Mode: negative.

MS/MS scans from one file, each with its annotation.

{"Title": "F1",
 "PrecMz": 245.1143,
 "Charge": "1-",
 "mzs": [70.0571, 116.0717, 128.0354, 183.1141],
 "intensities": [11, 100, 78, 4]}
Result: Ion formula C10H17N2O5-; adduct and structure open. Class: Carboxylic acids and derivatives.
Fragment ions: 116.0717 C5H10NO2- | 128.0354 C5H6NO3-

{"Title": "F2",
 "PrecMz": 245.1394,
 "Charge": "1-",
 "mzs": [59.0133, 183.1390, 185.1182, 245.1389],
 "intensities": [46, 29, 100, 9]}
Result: Ion formula C12H21O5-; adduct and structure open. Class: Hydroxy acids and derivatives.
Fragment ions: 59.0133 C2H3O2- | 183.1390 C11H19O2- loss of CH2O3 | 185.1182 C10H17O3- loss of C2H4O2 | 245.1389 C12H21O5- precursor

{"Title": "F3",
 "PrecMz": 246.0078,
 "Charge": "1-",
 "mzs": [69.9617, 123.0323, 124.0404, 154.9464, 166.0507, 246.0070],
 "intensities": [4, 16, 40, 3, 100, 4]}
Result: Ion C8H8NO6S-, likely [M-H]- of C8H9NO6S; structure open. Class: Organic sulfuric acids and derivatives.
Fragment ions: 123.0323 C6H5NO2-• | 124.0404 C6H6NO2- | 166.0507 C8H8NO3- loss of SO3 | 246.0070 C8H8NO6S- precursor

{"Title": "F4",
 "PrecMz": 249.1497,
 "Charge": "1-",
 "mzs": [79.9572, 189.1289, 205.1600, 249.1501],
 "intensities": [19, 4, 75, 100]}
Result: Ion C15H21O3-, likely [M-H]- of C15H22O3; structure open.
Structure candidates for C15H22O3 [M-H]-, most likely first: 3,5-Di-Tert-Butyl-4-Hydroxybenzoic Acid, CC(C)(C)c1cc(C(=O)O)cc(C(C)(C)C)c1O: 0.30 | 3,5-ditert-butyl-2-hydroxybenzoic acid, CC(C)(C)c1cc(C(=O)O)c(O)c(C(C)(C)C)c1: 0.06 | other: 0.64
Fragment ions: 189.1289 C13H17O- loss of C2H4O2 | 205.1600 C14H21O- loss of CO2 | 249.1501 C15H21O3- precursor

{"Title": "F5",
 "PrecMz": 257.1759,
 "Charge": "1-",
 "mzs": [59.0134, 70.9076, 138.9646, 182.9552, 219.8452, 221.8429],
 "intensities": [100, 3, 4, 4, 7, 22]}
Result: Ion formula C14H25O4-; adduct and structure open.
Fragment ions: 59.0134 C2H3O2-

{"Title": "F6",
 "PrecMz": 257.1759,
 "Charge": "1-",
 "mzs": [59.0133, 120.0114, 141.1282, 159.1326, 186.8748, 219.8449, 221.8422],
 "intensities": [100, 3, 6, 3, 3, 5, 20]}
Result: Ion formula C14H25O4-; adduct and structure open.
Fragment ions: 59.0133 C2H3O2- | 141.1282 C9H17O-

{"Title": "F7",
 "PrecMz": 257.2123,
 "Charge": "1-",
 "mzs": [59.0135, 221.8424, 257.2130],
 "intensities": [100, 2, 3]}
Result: Ion C15H29O3-, likely [M-H]- of C15H30O3; structure open. Class: Fatty Acyls.
Fragment ions: 59.0135 C2H3O2- | 257.2130 C15H29O3- precursor

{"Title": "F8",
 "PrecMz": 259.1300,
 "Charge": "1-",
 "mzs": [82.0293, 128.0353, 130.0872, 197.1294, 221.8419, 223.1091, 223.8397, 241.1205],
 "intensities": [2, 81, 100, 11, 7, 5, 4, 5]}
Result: Ion formula C11H19N2O5-; adduct and structure open. Class: Carboxylic acids and derivatives.
Fragment ions: 128.0353 C5H6NO3- | 130.0872 C6H12NO2- | 197.1294 C10H17N2O2- loss of CH2O3 | 223.1091 C11H15N2O3- loss of 2 H2O

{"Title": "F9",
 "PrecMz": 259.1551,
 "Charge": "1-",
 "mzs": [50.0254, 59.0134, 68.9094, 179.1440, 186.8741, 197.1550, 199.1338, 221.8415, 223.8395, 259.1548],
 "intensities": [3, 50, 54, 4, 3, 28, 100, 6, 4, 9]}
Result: Ion formula C13H23O5-; adduct and structure open.
Fragment ions: 59.0134 C2H3O2- | 197.1550 C12H21O2- loss of CH2O3 | 199.1338 C11H19O3- loss of C2H4O2 | 259.1548 C13H23O5- precursor

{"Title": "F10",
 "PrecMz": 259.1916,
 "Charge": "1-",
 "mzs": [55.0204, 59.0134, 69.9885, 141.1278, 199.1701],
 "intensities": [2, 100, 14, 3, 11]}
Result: Ion formula C14H27O4-; adduct and structure open.
Fragment ions: 59.0134 C2H3O2- | 199.1701 C12H23O2- loss of C2H4O2

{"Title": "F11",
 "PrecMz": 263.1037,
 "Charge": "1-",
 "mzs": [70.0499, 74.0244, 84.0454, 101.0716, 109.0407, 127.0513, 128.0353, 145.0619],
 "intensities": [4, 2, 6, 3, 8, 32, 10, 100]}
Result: Neutral formula C13H16N2O4 ([M-H]-); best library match Phenylacetylglutamine, SMILES NC(=O)CCC(NC(=O)Cc1ccccc1)C(=O)O.
Fragment ions: 74.0244 C2H4NO2- glycinate | 84.0454 C4H6NO- | 101.0716 C4H9N2O- | 109.0407 C5H5N2O- | 127.0513 C5H7N2O2- | 128.0353 C5H6NO3- (*C(CCC(N)=O)C(=O)O) | 145.0619 C5H9N2O3- (*NC(CCC(N)=O)C(=O)O)

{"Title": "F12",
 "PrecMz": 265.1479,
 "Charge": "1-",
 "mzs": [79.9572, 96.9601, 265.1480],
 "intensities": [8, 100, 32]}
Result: [M-H]- of C12H26O4S: Dodecyl sulfate, CCCCCCCCCCCCOS(=O)(=O)O, or an isomer much like it. Class: Organic sulfuric acids and derivatives.
Structure candidates for C12H26O4S [M-H]-, most likely first: Dodecyl sulfate, CCCCCCCCCCCCOS(=O)(=O)O: 0.91 | other: 0.09
Fragment ions: 96.9601 HO4S- | 265.1480 C12H25O4S- precursor

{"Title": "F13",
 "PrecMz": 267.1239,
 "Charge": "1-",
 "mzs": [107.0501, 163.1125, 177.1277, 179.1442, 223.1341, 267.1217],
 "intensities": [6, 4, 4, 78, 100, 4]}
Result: Ion C14H19O5-, likely [M-H]- of C14H20O5; structure open.
Structure candidates for C14H20O5 [M-H]-, most likely first: CCCCCc1oc(CCC(=O)O)c(C(=O)O)c1C: 0.43 | 2-(2-carboxyethyl)-4,5-dipropylfuran-3-carboxylic acid, CCCc1oc(CCC(=O)O)c(C(=O)O)c1CCC: 0.04 | other: 0.53
Fragment ions: 107.0501 C7H7O- | 163.1125 C11H15O- | 177.1277 C12H17O- loss of C2H2O4 | 179.1442 C12H19O- loss of C2O4 | 223.1341 C13H19O3- loss of CO2 | 267.1217 C14H19O5- precursor

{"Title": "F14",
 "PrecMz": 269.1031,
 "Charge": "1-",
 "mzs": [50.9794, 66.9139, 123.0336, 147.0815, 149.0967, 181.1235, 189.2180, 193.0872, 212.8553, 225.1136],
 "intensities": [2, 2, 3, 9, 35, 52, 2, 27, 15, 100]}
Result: Ion C13H17O6-, likely [M-H]- of C13H18O6; structure open.
Fragment ions: 147.0815 C10H11O- | 149.0967 C10H13O- | 181.1235 C11H17O2- loss of C2O4 | 193.0872 C11H13O3- loss of C2H4O3 | 225.1136 C12H17O4- loss of CO2

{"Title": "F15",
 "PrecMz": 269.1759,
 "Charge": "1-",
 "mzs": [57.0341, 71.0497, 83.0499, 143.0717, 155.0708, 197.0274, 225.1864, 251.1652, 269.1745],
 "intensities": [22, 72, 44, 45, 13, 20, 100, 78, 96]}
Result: Ion C15H25O4-, likely [M-H]- of C15H26O4; structure open.
Fragment ions: 57.0341 C3H5O- | 71.0497 C4H7O- | 83.0499 C5H7O- | 143.0717 C7H11O3- | 155.0708 C8H11O3- | 225.1864 C14H25O2- loss of CO2 | 251.1652 C15H23O3- loss of H2O | 269.1745 C15H25O4- precursor

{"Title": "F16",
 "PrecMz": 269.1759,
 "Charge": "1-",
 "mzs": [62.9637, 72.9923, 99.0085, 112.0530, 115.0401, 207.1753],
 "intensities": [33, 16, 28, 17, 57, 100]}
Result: Ion formula C15H25O4-; adduct and structure open.
Fragment ions: 72.9923 C2HO3- | 99.0085 C4H3O3- | 115.0401 C5H7O3- | 207.1753 C14H23O- loss of CH2O3

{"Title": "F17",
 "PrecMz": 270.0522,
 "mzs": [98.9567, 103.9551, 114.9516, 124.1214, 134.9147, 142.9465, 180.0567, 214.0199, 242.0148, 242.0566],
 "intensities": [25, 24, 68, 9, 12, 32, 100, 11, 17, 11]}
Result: Unassigned.

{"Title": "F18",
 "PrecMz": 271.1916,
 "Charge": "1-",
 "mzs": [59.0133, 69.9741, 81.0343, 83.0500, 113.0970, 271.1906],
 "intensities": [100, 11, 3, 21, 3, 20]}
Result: Ion C15H27O4-, likely [M-H]- of C15H28O4; structure open.
Fragment ions: 59.0133 C2H3O2- | 83.0500 C5H7O- | 271.1906 C15H27O4- precursor

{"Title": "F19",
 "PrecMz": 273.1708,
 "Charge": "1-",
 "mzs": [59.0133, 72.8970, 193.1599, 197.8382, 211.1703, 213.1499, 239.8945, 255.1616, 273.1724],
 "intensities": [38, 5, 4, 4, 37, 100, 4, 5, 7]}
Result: Ion formula C14H25O5-; adduct and structure open.
Fragment ions: 59.0133 C2H3O2- | 193.1599 C13H21O- loss of CH4O4 | 211.1703 C13H23O2- loss of CH2O3 | 213.1499 C12H21O3- loss of C2H4O2 | 273.1724 C14H25O5- precursor

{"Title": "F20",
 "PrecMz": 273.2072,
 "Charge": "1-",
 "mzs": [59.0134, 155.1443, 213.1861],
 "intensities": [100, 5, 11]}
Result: Ion formula C15H29O4-; adduct and structure open.
Fragment ions: 59.0134 C2H3O2- | 155.1443 C10H19O- | 213.1861 C13H25O2- loss of C2H4O2
